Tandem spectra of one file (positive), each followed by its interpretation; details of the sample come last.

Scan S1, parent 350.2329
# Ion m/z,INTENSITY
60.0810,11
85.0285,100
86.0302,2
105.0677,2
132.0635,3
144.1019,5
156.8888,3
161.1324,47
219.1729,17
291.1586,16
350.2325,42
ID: Ion C20H32NO4+, likely [M+H]+ of C20H31NO4; structure open. Estimated probability 0.76.
Peak formulas, by exact mass: 60.0810: C3H10N+ | 85.0285: C4H5O2+ | 144.1019: C7H14NO2+ | 161.1324: C12H17+ | 291.1586: C17H23O4+ | 350.2325: C20H32NO4+ precursor
Structure candidates for C20H31NO4 [M+H]+, most likely first: CC(C)Cc1ccc(C(C)C(=O)OC(CC(=O)[O-])C[N+](C)(C)C)cc1 (in silico) (0.15) | something else (0.85)

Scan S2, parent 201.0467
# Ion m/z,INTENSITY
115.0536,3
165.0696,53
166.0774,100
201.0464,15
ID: Composition C13H10Cl+; not identified further. Estimated probability 0.98.
Peak formulas, by exact mass: 165.0696: C13H9+ | 166.0774: C13H10+• | 201.0464: C13H10Cl+ precursor
Structure candidates for C13H11ClO [M+H-H2O]+, most likely first: 4-Chlorobenzhydrol, OC(c1ccccc1)c1ccc(Cl)cc1 (0.23) | (2-chlorophenyl)(phenyl)methanol, OC(c1ccccc1)c1ccccc1Cl (0.08) | something else (0.69)

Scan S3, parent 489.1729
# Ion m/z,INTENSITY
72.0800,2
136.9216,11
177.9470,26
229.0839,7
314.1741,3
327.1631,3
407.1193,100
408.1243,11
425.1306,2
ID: No confident match or formula.

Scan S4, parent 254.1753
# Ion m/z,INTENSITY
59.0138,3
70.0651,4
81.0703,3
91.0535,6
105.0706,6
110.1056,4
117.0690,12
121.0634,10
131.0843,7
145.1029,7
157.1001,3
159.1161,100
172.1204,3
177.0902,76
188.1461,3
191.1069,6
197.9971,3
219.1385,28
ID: Ion C14H24NO3+, likely [M+NH4]+ of C14H20O3; structure open. Class: Prenol lipids. Estimated probability 0.94.
Peak formulas, by exact mass: 91.0535: C7H7+ | 105.0706: C8H9+ | 117.0690: C9H9+ | 159.1161: C12H15+ | 177.0902: C11H13O2+ | 191.1069: C12H15O2+ | 219.1385: C14H19O2+

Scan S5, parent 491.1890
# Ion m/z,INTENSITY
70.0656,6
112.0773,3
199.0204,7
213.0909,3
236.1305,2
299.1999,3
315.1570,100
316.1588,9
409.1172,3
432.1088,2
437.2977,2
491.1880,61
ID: Composition C23H32NaO10+; not identified further. Estimated probability 0.96.
Peak formulas, by exact mass: 199.0204: C6H8NaO6+ | 315.1570: C17H24NaO4+ | 491.1880: C23H32NaO10+ precursor

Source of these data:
Sample origin: Homo sapiens
Instrument: 6545 Q-TOF LC/MS
Dose: 30 uL injection
Data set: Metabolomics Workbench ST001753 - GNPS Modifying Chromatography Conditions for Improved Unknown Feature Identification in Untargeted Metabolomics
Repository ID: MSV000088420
